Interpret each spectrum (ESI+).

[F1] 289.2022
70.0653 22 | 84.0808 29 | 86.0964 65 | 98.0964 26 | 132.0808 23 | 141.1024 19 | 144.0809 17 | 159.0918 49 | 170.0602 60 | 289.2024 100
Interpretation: Best formula C16H24N4O as [M+H]+; not identified further. Eluted at 1.7 min.
Peaks: 70.0653 C4H8N+ | 84.0808 C5H10N+ | 86.0964 C5H12N+ | 98.0964 C6H12N+ | 132.0808 C9H10N+ | 141.1024 C7H13N2O+ | 144.0809 C10H10N+ | 159.0918 C10H11N2+ | 289.2024 precursor

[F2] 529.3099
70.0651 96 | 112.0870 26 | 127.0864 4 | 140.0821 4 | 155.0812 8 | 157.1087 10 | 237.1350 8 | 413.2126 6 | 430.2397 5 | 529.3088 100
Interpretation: Likely formula C22H40N8O7 ([M+H]+, ion C22H41N8O7+). Eluted at 1.5 min.
Ranked candidates for C22H40N8O7 [M+H]+: CC(C)C(NC(=O)C(NC(=O)CNC(=O)C1CCCN1C(=O)C(N)CCCNC(=N)N)C(C)O)C(=O)O (in silico), p=0.11 | none of these, p=0.89
Peaks: 70.0651 C4H8N+ | 112.0870 C5H10N3+ | 127.0864 C6H11N2O+ | 140.0821 C6H10N3O+ | 155.0812 C7H11N2O2+ | 157.1087 C6H13N4O+ | 237.1350 C11H17N4O2+ | 413.2126 C17H29N6O6+ | 430.2397 C17H32N7O6+ loss of C5H9NO | 529.3088 precursor

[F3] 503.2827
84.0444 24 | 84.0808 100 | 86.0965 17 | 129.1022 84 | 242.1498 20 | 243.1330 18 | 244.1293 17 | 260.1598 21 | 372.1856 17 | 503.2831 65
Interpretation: Likely formula C21H38N6O8 ([M+H]+, ion C21H39N6O8+). Eluted at 1.6 min.
Ranked candidates for C21H38N6O8 [M+H]+: CC(C)CC(NC(=O)C(CCC(N)=O)NC(=O)C(CCCCN)NC(=O)C(N)CC(=O)O)C(=O)O (in silico), p=0.12 | none of these, p=0.88
Peaks: 84.0444 C4H6NO+ | 84.0808 C5H10N+ | 86.0965 C5H12N+ | 129.1022 C6H13N2O+ | 242.1498 C11H20N3O3+ | 244.1293 C10H18N3O4+ | 260.1598 C11H22N3O4+ | 503.2831 precursor

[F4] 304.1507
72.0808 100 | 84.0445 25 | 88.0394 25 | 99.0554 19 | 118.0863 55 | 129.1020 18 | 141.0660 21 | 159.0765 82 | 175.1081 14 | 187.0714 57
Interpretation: Likely formula C12H21N3O6 ([M+H]+, ion C12H22N3O6+). Eluted at 1.4 min.
Ranked candidates for C12H21N3O6 [M+H]+: Asp-Ala-Val, CC(NC(=O)C(N)CC(=O)O)C(=O)NC(C(=O)O)C(C)C, p=0.26 | none of these, p=0.74
Peaks: 72.0808 C4H10N+ | 84.0445 C4H6NO+ | 88.0394 C3H6NO2+ | 99.0554 C4H7N2O+ | 118.0863 C5H12NO2+ | 129.1020 C6H13N2O+ | 141.0660 C6H9N2O2+ | 159.0765 C6H11N2O3+ | 175.1081 C7H15N2O3+ | 187.0714 C7H11N2O4+

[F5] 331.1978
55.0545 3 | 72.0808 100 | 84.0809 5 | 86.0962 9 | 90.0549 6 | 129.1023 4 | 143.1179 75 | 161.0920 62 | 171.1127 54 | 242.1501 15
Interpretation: Likely formula C14H26N4O5 ([M+H]+, ion C14H27N4O5+). Eluted at 1.4 min.
Ranked candidates for C14H26N4O5 [M+H]+: CC(N)C(=O)NC(C(=O)NC(C)C(=O)NC(C)C(=O)O)C(C)C (in silico), p=0.20 | CC(NC(=O)C(C)NC(=O)C(C)NC(=O)C(N)C(C)C)C(=O)O (in silico), p=0.03 | none of these, p=0.77
Peaks: 72.0808 C4H10N+ | 84.0809 C5H10N+ | 86.0962 C5H12N+ | 90.0549 C3H8NO2+ | 129.1023 C6H13N2O+ | 143.1179 C7H15N2O+ | 161.0920 C6H13N2O3+ | 171.1127 C8H15N2O2+ | 242.1501 C11H20N3O3+ loss of C3H7NO2

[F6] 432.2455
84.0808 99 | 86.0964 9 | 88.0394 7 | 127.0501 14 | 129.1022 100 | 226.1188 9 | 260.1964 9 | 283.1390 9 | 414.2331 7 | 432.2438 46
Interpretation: Likely formula C18H33N5O7 ([M+H]+, ion C18H34N5O7+). Eluted at 1.4 min.
Peaks: 84.0808 C5H10N+ | 86.0964 C5H12N+ | 88.0394 C3H6NO2+ | 127.0501 C5H7N2O2+ | 129.1022 C6H13N2O+ | 226.1188 C10H16N3O3+ | 260.1964 C12H26N3O3+ | 283.1390 C12H19N4O4+ | 414.2331 C18H32N5O6+ loss of H2O | 432.2438 precursor

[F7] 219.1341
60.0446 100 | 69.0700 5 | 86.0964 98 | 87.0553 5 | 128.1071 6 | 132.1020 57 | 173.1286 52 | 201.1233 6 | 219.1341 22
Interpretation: C9H18N2O4, seen as [M+H]+. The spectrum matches Serylleucine, CC(C)CC(NC(=O)C(N)CO)C(=O)O (MSI level 2). Stereochemistry is not determined. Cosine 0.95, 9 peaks. Eluted at 1.6 min.
Peaks: 60.0446 C2H6NO+ | 69.0700 C5H9+ | 86.0964 C5H12N+ | 87.0553 C3H7N2O+ | 128.1071 C7H14NO+ loss of C2H5NO3 | 132.1020 C6H14NO2+ loss of C3H5NO2 | 173.1286 C8H17N2O2+ loss of CH2O2 | 201.1233 C9H17N2O3+ loss of H2O | 219.1341 precursor

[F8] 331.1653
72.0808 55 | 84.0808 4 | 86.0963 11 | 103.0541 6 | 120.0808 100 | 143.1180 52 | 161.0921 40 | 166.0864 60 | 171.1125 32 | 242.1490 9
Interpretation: The ion is C18H23N2O4+. Eluted at 1.7 min.
Peaks: 72.0808 C4H10N+ | 84.0808 C5H10N+ | 86.0963 C5H12N+ | 103.0541 C8H7+ | 120.0808 C8H10N+ | 143.1180 C7H15N2O+ | 161.0921 C6H13N2O3+ | 166.0864 C9H12NO2+ | 171.1125 C8H15N2O2+

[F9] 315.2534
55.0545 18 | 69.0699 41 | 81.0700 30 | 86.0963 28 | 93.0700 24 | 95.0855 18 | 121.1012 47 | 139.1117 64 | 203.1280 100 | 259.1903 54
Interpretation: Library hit: Dibutyl sebacate; C18H34O4; [M+H]+; CCCCOC(=O)CCCCCCCCC(=O)OCCCC. Eluted at 1.8 min.
Peaks: 55.0545 C4H7+ | 69.0699 C5H9+ | 81.0700 C6H9+ | 93.0700 C7H9+ | 95.0855 C7H11+ | 121.1012 C9H13+ | 139.1117 C9H15O+ | 203.1280 C10H19O4+ | 259.1903 C14H27O4+ (*OC(=O)CCCCCCCCC(=O)OCCCC)

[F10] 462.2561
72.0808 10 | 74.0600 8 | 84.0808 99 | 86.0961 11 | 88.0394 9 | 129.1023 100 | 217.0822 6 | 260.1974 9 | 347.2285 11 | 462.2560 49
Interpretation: Likely formula C19H35N5O8 ([M+H]+, ion C19H36N5O8+). Eluted at 1.8 min.
Ranked candidates for C19H35N5O8 [M+H]+: CC(C)CC(NC(=O)C(CCCCN)NC(=O)C(CO)NC(=O)C(N)CC(=O)O)C(=O)O (in silico), p=0.14 | CCC(C)C(NC(=O)C(CCCCN)NC(=O)C(CO)NC(=O)C(N)CC(=O)O)C(=O)O (in silico), p=0.07 | none of these, p=0.79
Peaks: 72.0808 C4H10N+ | 74.0600 C3H8NO+ | 84.0808 C5H10N+ | 86.0961 C5H12N+ | 88.0394 C3H6NO2+ | 129.1023 C6H13N2O+ | 217.0822 C8H13N2O5+ | 260.1974 C12H26N3O3+ | 347.2285 C15H31N4O5+ | 462.2560 precursor

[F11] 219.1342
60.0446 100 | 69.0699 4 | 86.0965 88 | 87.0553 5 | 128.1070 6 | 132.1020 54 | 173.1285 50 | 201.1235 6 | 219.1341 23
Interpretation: C9H18N2O4, seen as [M+H]+. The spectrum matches Serylleucine, CC(C)CC(NC(=O)C(N)CO)C(=O)O (MSI level 2). Isomers are not excluded. Eluted at 1.8 min.
Peaks: 60.0446 C2H6NO+ | 69.0699 C5H9+ | 86.0965 C5H12N+ | 87.0553 C3H7N2O+ | 128.1070 C7H14NO+ loss of C2H5NO3 | 132.1020 C6H14NO2+ loss of C3H5NO2 | 173.1285 C8H17N2O2+ loss of CH2O2 | 201.1235 C9H17N2O3+ loss of H2O | 219.1341 precursor

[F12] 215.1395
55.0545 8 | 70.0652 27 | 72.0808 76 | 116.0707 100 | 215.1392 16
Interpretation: C10H18N2O3, seen as [M+H]+. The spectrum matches Valylproline, CC(C)C(N)C(=O)N1CCCC1C(=O)O (MSI level 2). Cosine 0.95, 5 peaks. Eluted at 1.8 min.
Peaks: 55.0545 C4H7+ | 70.0652 C4H8N+ pyrrolinium (proline/pyrrolidine immonium) | 72.0808 C4H10N+ valine immonium | 116.0707 C5H10NO2+ (*N1CCCC1C(=O)O) | 215.1392 precursor

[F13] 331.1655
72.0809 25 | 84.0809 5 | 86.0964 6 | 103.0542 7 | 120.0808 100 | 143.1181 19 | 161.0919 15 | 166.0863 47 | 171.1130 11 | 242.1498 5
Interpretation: The ion is C18H23N2O4+. Eluted at 1.5 min.
Ranked candidates for C9H11NO2 [2M+H]+: Phenylalanine, NC(Cc1ccccc1)C(=O)O, p=0.23 | none of these, p=0.77
Peaks: 72.0809 C4H10N+ | 84.0809 C5H10N+ | 86.0964 C5H12N+ | 103.0542 C8H7+ | 120.0808 C8H10N+ | 143.1181 C7H15N2O+ | 161.0919 C6H13N2O3+ | 166.0863 C9H12NO2+ | 171.1130 C8H15N2O2+

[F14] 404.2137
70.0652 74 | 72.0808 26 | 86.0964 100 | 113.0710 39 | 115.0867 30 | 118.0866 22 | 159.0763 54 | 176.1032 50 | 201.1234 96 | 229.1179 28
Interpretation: Likely formula C16H29N5O7 ([M+H]+, ion C16H30N5O7+). Eluted at 1.6 min.
Ranked candidates for C16H29N5O7 [M+H]+: CCC(C)C(NC(=O)C(N)CC(=O)O)C(=O)NC(CCCNC(N)=O)C(=O)O (in silico), p=0.11 | CC(C)CC(NC(=O)C(N)CC(=O)O)C(=O)NC(CCCNC(N)=O)C(=O)O (in silico), p=0.03 | none of these, p=0.86
Peaks: 70.0652 C4H8N+ | 72.0808 C4H10N+ | 86.0964 C5H12N+ | 113.0710 C5H9N2O+ | 115.0867 C5H11N2O+ | 118.0866 C5H12NO2+ | 159.0763 C6H11N2O3+ | 176.1032 C6H14N3O3+ | 201.1234 C9H17N2O3+ | 229.1179 C10H17N2O4+

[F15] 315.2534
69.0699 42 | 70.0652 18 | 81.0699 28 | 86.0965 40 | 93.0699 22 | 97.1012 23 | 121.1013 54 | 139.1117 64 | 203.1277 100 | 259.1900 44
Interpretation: Dibutyl sebacate, C18H34O4, [M+H]+, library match (level 2). SMILES CCCCOC(=O)CCCCCCCCC(=O)OCCCC. Eluted at 1.6 min.
Peaks: 69.0699 C5H9+ | 81.0699 C6H9+ | 93.0699 C7H9+ | 97.1012 C7H13+ | 121.1013 C9H13+ | 139.1117 C9H15O+ | 203.1277 C10H19O4+ | 259.1900 C14H27O4+ (*OC(=O)CCCCCCCCC(=O)OCCCC)

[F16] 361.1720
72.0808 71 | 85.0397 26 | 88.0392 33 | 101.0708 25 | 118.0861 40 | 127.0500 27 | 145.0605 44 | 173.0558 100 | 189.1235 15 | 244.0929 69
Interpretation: Likely formula C14H24N4O7 ([M+H]+, ion C14H25N4O7+). Eluted at 1.5 min.
Ranked candidates for C14H24N4O7 [M+H]+: CC(NC(=O)CNC(=O)C(N)CC(=O)O)C(=O)NC(C(=O)O)C(C)C (in silico), p=0.19 | none of these, p=0.81
Peaks: 72.0808 C4H10N+ | 85.0397 C3H5N2O+ | 88.0392 C3H6NO2+ | 101.0708 C4H9N2O+ | 118.0861 C5H12NO2+ | 127.0500 C5H7N2O2+ | 145.0605 C5H9N2O3+ | 173.0558 C6H9N2O4+ | 189.1235 C8H17N2O3+ | 244.0929 C9H14N3O5+

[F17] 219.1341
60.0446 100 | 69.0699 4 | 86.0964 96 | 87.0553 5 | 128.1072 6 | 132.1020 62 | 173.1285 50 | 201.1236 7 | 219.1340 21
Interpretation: Level 2: Serylleucine | C9H18N2O4 | [M+H]+ | CC(C)CC(NC(=O)C(N)CO)C(=O)O A positional isomer or stereoisomer could give the same spectrum. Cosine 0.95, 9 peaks. Eluted at 1.7 min.
Peaks: 60.0446 C2H6NO+ | 69.0699 C5H9+ | 86.0964 C5H12N+ | 87.0553 C3H7N2O+ | 128.1072 C7H14NO+ loss of C2H5NO3 | 132.1020 C6H14NO2+ loss of C3H5NO2 | 173.1285 C8H17N2O2+ loss of CH2O2 | 201.1236 C9H17N2O3+ loss of H2O | 219.1340 precursor

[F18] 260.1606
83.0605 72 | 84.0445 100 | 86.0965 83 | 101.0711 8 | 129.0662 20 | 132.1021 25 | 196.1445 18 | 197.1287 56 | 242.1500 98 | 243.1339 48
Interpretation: Likely formula C11H21N3O4 ([M+H]+, ion C11H22N3O4+). Eluted at 1.7 min.
Ranked candidates for C11H21N3O4 [M+H]+: Gln-Ile, CCC(C)C(NC(=O)C(N)CCC(N)=O)C(=O)O, p=0.10 | Gln-Leu, CC(C)CC(NC(=O)C(N)CCC(N)=O)C(=O)O, p=0.06 | none of these, p=0.84
Peaks: 83.0605 C4H7N2+ | 84.0445 C4H6NO+ | 86.0965 C5H12N+ | 101.0711 C4H9N2O+ | 129.0662 C5H9N2O2+ | 132.1021 C6H14NO2+ | 196.1445 C10H18N3O+ loss of CH2O2 + H2O | 197.1287 C10H17N2O2+ loss of CH5NO2 | 242.1500 C11H20N3O3+ loss of H2O | 243.1339 C11H19N2O4+ loss of NH3

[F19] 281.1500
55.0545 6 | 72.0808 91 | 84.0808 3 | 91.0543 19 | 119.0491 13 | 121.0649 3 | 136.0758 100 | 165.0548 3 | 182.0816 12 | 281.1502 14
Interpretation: [M+H]+ of C14H20N2O4: Tyrosyl-Valine, CC(C)C(NC(=O)C(N)Cc1ccc(O)cc1)C(=O)O, or an isomer much like it. Eluted at 1.8 min.
Ranked candidates for C14H20N2O4 [M+H]+: Tyrosyl-Valine, CC(C)C(NC(=O)C(N)Cc1ccc(O)cc1)C(=O)O, p=0.96 | none of these, p=0.04
Peaks: 55.0545 C4H7+ | 72.0808 C4H10N+ | 91.0543 C7H7+ | 119.0491 C8H7O+ | 136.0758 C8H10NO+ | 182.0816 C9H12NO3+ loss of C5H9NO | 281.1502 precursor

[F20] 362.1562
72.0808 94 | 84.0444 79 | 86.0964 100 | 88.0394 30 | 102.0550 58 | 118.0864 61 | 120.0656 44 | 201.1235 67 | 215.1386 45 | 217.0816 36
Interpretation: Likely formula C14H23N3O8 ([M+H]+, ion C14H24N3O8+). Eluted at 1.5 min.
Peaks: 72.0808 C4H10N+ | 84.0444 C4H6NO+ | 86.0964 C5H12N+ | 88.0394 C3H6NO2+ | 102.0550 C4H8NO2+ | 118.0864 C5H12NO2+ | 120.0656 C4H10NO3+ | 201.1235 C9H17N2O3+ | 215.1386 C10H19N2O3+ | 217.0816 C8H13N2O5+

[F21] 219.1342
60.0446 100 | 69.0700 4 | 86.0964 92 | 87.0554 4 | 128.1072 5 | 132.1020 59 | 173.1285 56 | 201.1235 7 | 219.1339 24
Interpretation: C9H18N2O4, seen as [M+H]+. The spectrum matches Serylleucine, OCC(N)C(=O)NC(CC(C)C)C(=O)O (MSI level 2). No standard was run, so an isomer is possible. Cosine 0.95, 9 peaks. Eluted at 1.8 min.
Peaks: 60.0446 C2H6NO+ | 69.0700 C5H9+ | 86.0964 C5H12N+ | 87.0554 C3H7N2O+ | 128.1072 C7H14NO+ loss of C2H5NO3 | 132.1020 C6H14NO2+ loss of C3H5NO2 | 173.1285 C8H17N2O2+ loss of CH2O2 | 201.1235 C9H17N2O3+ loss of H2O | 219.1339 precursor

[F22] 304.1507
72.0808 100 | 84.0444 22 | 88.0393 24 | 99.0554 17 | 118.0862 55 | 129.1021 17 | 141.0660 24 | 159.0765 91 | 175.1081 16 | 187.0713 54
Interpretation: Likely formula C12H21N3O6 ([M+H]+, ion C12H22N3O6+). Eluted at 1.5 min.
Ranked candidates for C12H21N3O6 [M+H]+: Asp-Ala-Val, CC(NC(=O)C(N)CC(=O)O)C(=O)NC(C(=O)O)C(C)C, p=0.26 | none of these, p=0.74
Peaks: 72.0808 C4H10N+ | 84.0444 C4H6NO+ | 88.0393 C3H6NO2+ | 99.0554 C4H7N2O+ | 118.0862 C5H12NO2+ | 129.1021 C6H13N2O+ | 141.0660 C6H9N2O2+ | 159.0765 C6H11N2O3+ | 175.1081 C7H15N2O3+ | 187.0713 C7H11N2O4+

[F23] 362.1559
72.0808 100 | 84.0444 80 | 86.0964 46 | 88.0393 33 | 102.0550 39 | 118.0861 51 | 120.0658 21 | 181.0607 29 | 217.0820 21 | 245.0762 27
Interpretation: Likely formula C14H23N3O8 ([M+H]+, ion C14H24N3O8+). Eluted at 1.5 min.
Peaks: 72.0808 C4H10N+ | 84.0444 C4H6NO+ | 86.0964 C5H12N+ | 88.0393 C3H6NO2+ | 102.0550 C4H8NO2+ | 118.0861 C5H12NO2+ | 120.0658 C4H10NO3+ | 181.0607 C8H9N2O3+ | 217.0820 C8H13N2O5+ | 245.0762 C9H13N2O6+

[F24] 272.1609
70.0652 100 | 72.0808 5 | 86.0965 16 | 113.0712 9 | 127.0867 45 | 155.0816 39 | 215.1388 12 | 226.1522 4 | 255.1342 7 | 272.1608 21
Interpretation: The ion is C12H22N3O4+. Eluted at 1.8 min.
Peaks: 70.0652 C4H8N+ | 72.0808 C4H10N+ | 86.0965 C5H12N+ | 113.0712 C5H9N2O+ | 127.0867 C6H11N2O+ | 155.0816 C7H11N2O2+ | 215.1388 C10H19N2O3+ loss of C2H3NO | 255.1342 C12H19N2O4+ loss of NH3 | 272.1608 precursor

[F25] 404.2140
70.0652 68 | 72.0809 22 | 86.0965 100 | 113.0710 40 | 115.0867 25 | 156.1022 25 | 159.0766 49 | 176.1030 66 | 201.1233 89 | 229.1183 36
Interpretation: Likely formula C16H29N5O7 ([M+H]+, ion C16H30N5O7+). Eluted at 1.7 min.
Ranked candidates for C16H29N5O7 [M+H]+: CCC(C)C(NC(=O)C(N)CC(=O)O)C(=O)NC(CCCNC(N)=O)C(=O)O (in silico), p=0.11 | CC(C)CC(NC(=O)C(N)CC(=O)O)C(=O)NC(CCCNC(N)=O)C(=O)O (in silico), p=0.03 | none of these, p=0.86
Peaks: 70.0652 C4H8N+ | 72.0809 C4H10N+ | 86.0965 C5H12N+ | 113.0710 C5H9N2O+ | 115.0867 C5H11N2O+ | 156.1022 C8H14NO2+ | 159.0766 C6H11N2O3+ | 176.1030 C6H14N3O3+ | 201.1233 C9H17N2O3+ | 229.1183 C10H17N2O4+

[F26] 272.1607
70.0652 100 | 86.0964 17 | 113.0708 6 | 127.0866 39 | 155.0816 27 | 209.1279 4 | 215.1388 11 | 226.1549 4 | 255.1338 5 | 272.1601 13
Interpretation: The ion is C12H22N3O4+. Eluted at 1.8 min.
Peaks: 70.0652 C4H8N+ | 86.0964 C5H12N+ | 113.0708 C5H9N2O+ | 127.0866 C6H11N2O+ | 155.0816 C7H11N2O2+ | 215.1388 C10H19N2O3+ loss of C2H3NO | 255.1338 C12H19N2O4+ loss of NH3 | 272.1601 precursor

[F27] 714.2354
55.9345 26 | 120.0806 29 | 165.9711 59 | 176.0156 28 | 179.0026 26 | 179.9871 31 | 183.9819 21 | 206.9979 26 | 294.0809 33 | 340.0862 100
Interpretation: Unassigned. Eluted at 1.5 min.

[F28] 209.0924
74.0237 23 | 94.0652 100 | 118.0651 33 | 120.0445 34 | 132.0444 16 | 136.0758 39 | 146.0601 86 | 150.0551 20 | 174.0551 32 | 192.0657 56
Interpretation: Level 2: Kynurenine | C10H12N2O3 | [M+H]+ | C(N)(CC(=O)c1ccccc1N)C(=O)O. Eluted at 1.5 min.
Peaks: 74.0237 C2H4NO2+ | 94.0652 C6H8N+ (*c1ccccc1N) | 118.0651 C8H8N+ loss of C2H5NO3 | 120.0445 C7H6NO+ (*C(=O)c1ccccc1N) | 132.0444 C8H6NO+ loss of C2H7NO2 | 136.0758 C8H10NO+ (*CC(=O)c1ccccc1N) | 146.0601 C9H8NO+ loss of CH5NO2 | 150.0551 C8H8NO2+ loss of C2H5NO | 174.0551 C10H8NO2+ loss of H2O + NH3 | 192.0657 C10H10NO3+ loss of NH3

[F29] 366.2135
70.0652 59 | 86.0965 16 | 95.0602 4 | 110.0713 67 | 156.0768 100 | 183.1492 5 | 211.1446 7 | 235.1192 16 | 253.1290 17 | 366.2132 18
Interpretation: Likely formula C17H27N5O4 ([M+H]+, ion C17H28N5O4+). Eluted at 1.7 min.
Ranked candidates for C17H27N5O4 [M+H]+: CC(C)CC(N)C(=O)N1CCCC1C(=O)NC(Cc1cnc[nH]1)C(=O)O, p=0.49 | CCC(C)C(N)C(=O)N1CCCC1C(=O)NC(Cc1cnc[nH]1)C(=O)O, p=0.06 | none of these, p=0.45
Peaks: 70.0652 C4H8N+ | 86.0965 C5H12N+ | 110.0713 C5H8N3+ | 156.0768 C6H10N3O2+ | 183.1492 C10H19N2O+ | 211.1446 C11H19N2O2+ | 235.1192 C11H15N4O2+ | 253.1290 C11H17N4O3+ | 366.2132 precursor

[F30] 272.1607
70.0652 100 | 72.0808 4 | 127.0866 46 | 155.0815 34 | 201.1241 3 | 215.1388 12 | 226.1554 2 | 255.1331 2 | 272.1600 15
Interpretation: The ion is C12H22N3O4+. Class: Polypeptides. Eluted at 1.7 min.
Peaks: 70.0652 C4H8N+ | 72.0808 C4H10N+ | 127.0866 C6H11N2O+ | 155.0815 C7H11N2O2+ | 215.1388 C10H19N2O3+ loss of C2H3NO | 272.1600 precursor

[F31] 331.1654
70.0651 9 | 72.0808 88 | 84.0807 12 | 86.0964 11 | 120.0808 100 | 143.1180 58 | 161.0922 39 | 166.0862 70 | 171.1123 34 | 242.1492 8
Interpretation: The ion is C18H23N2O4+. Eluted at 1.6 min.
Peaks: 70.0651 C4H8N+ | 72.0808 C4H10N+ | 84.0807 C5H10N+ | 86.0964 C5H12N+ | 120.0808 C8H10N+ | 143.1180 C7H15N2O+ | 161.0922 C6H13N2O3+ | 166.0862 C9H12NO2+ | 171.1123 C8H15N2O2+

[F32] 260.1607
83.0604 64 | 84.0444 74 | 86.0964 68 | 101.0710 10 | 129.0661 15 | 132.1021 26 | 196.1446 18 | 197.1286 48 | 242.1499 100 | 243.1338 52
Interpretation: Likely formula C11H21N3O4 ([M+H]+, ion C11H22N3O4+). Eluted at 1.8 min.
Ranked candidates for C11H21N3O4 [M+H]+: Gln-Ile, CCC(C)C(NC(=O)C(N)CCC(N)=O)C(=O)O, p=0.10 | Gln-Leu, CC(C)CC(NC(=O)C(N)CCC(N)=O)C(=O)O, p=0.06 | none of these, p=0.84
Peaks: 83.0604 C4H7N2+ | 84.0444 C4H6NO+ | 86.0964 C5H12N+ | 101.0710 C4H9N2O+ | 129.0661 C5H9N2O2+ | 132.1021 C6H14NO2+ | 196.1446 C10H18N3O+ loss of CH2O2 + H2O | 197.1286 C10H17N2O2+ loss of CH5NO2 | 242.1499 C11H20N3O3+ loss of H2O | 243.1338 C11H19N2O4+ loss of NH3

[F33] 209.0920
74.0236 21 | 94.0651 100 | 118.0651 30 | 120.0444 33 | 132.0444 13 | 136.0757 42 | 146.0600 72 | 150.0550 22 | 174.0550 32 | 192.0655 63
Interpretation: Putatively Kynurenine (C10H12N2O3, [M+H]+): Nc1ccccc1C(=O)CC(N)C(=O)O. Eluted at 1.5 min.
Peaks: 74.0236 C2H4NO2+ | 94.0651 C6H8N+ (*c1ccccc1N) | 118.0651 C8H8N+ loss of C2H5NO3 | 120.0444 C7H6NO+ (*C(=O)c1ccccc1N) | 132.0444 C8H6NO+ loss of C2H7NO2 | 136.0757 C8H10NO+ (*CC(=O)c1ccccc1N) | 146.0600 C9H8NO+ loss of CH5NO2 | 150.0550 C8H8NO2+ loss of C2H5NO | 174.0550 C10H8NO2+ loss of H2O + NH3 | 192.0655 C10H10NO3+ loss of NH3

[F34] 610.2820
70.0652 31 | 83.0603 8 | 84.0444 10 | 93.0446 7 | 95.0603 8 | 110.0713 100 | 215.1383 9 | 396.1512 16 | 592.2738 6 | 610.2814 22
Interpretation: Likely formula C26H39N7O10 ([M+H]+, ion C26H40N7O10+). Eluted at 1.6 min.
Ranked candidates for C26H39N7O10 [M+H]+: CC(C)C(NC(=O)C1CCCN1C(=O)C(Cc1cnc[nH]1)NC(=O)C(CCC(=O)O)NC(=O)C(N)CCC(=O)O)C(=O)O (in silico), p=0.20 | none of these, p=0.80
Peaks: 70.0652 C4H8N+ | 83.0603 C4H7N2+ | 84.0444 C4H6NO+ | 93.0446 C5H5N2+ | 95.0603 C5H7N2+ | 110.0713 C5H8N3+ | 215.1383 C10H19N2O3+ | 396.1512 C16H22N5O7+ | 592.2738 C26H38N7O9+ loss of H2O | 610.2814 precursor

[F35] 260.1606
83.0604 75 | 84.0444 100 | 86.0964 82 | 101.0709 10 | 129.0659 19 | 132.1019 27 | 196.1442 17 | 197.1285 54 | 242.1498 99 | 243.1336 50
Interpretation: Likely formula C11H21N3O4 ([M+H]+, ion C11H22N3O4+). Eluted at 1.7 min.
Ranked candidates for C11H21N3O4 [M+H]+: Gln-Ile, CCC(C)C(NC(=O)C(N)CCC(N)=O)C(=O)O, p=0.10 | Gln-Leu, CC(C)CC(NC(=O)C(N)CCC(N)=O)C(=O)O, p=0.06 | none of these, p=0.84
Peaks: 83.0604 C4H7N2+ | 84.0444 C4H6NO+ | 86.0964 C5H12N+ | 101.0709 C4H9N2O+ | 129.0659 C5H9N2O2+ | 132.1019 C6H14NO2+ | 196.1442 C10H18N3O+ loss of CH2O2 + H2O | 197.1285 C10H17N2O2+ loss of CH5NO2 | 242.1498 C11H20N3O3+ loss of H2O | 243.1336 C11H19N2O4+ loss of NH3

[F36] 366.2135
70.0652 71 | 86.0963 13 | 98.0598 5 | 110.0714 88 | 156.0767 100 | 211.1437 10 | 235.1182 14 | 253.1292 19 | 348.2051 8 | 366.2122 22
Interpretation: Likely formula C17H27N5O4 ([M+H]+, ion C17H28N5O4+). Eluted at 1.6 min.
Ranked candidates for C17H27N5O4 [M+H]+: CC(C)CC(N)C(=O)N1CCCC1C(=O)NC(Cc1cnc[nH]1)C(=O)O, p=0.49 | CCC(C)C(N)C(=O)N1CCCC1C(=O)NC(Cc1cnc[nH]1)C(=O)O, p=0.06 | none of these, p=0.45
Peaks: 70.0652 C4H8N+ | 86.0963 C5H12N+ | 98.0598 C5H8NO+ | 110.0714 C5H8N3+ | 156.0767 C6H10N3O2+ | 211.1437 C11H19N2O2+ | 235.1182 C11H15N4O2+ | 253.1292 C11H17N4O3+ | 366.2122 precursor

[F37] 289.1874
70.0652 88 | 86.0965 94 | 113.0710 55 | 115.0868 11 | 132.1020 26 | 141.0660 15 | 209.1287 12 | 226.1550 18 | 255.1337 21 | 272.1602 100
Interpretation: Likely formula C12H24N4O4 ([M+H]+, ion C12H25N4O4+). Eluted at 1.8 min.
Ranked candidates for C12H24N4O4 [M+H]+: CCC(C)C(NC(=O)C(N)CCCNC(N)=O)C(=O)O (in silico), p=0.08 | CC(C)CC(NC(=O)C(N)CCCNC(N)=O)C(=O)O (in silico), p=0.05 | none of these, p=0.87
Peaks: 70.0652 C4H8N+ | 86.0965 C5H12N+ | 113.0710 C5H9N2O+ | 115.0868 C5H11N2O+ | 132.1020 C6H14NO2+ | 141.0660 C6H9N2O2+ | 209.1287 C11H17N2O2+ loss of CH8N2O2 | 226.1550 C11H20N3O2+ loss of CH5NO2 | 272.1602 C12H22N3O4+ loss of NH3

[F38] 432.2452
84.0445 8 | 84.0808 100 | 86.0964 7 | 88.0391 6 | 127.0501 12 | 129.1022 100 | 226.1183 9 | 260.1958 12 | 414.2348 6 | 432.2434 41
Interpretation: Likely formula C18H33N5O7 ([M+H]+, ion C18H34N5O7+). Class: Polypeptides. Eluted at 1.6 min.
Peaks: 84.0445 C4H6NO+ | 84.0808 C5H10N+ | 86.0964 C5H12N+ | 88.0391 C3H6NO2+ | 127.0501 C5H7N2O2+ | 129.1022 C6H13N2O+ | 226.1183 C10H16N3O3+ | 260.1958 C12H26N3O3+ | 414.2348 C18H32N5O6+ loss of H2O | 432.2434 precursor

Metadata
Organism: Homo sapiens
Instrument: Q Exactive
Clinical group: cystic fibrosis
Treatment: before Trikafta
Dataset: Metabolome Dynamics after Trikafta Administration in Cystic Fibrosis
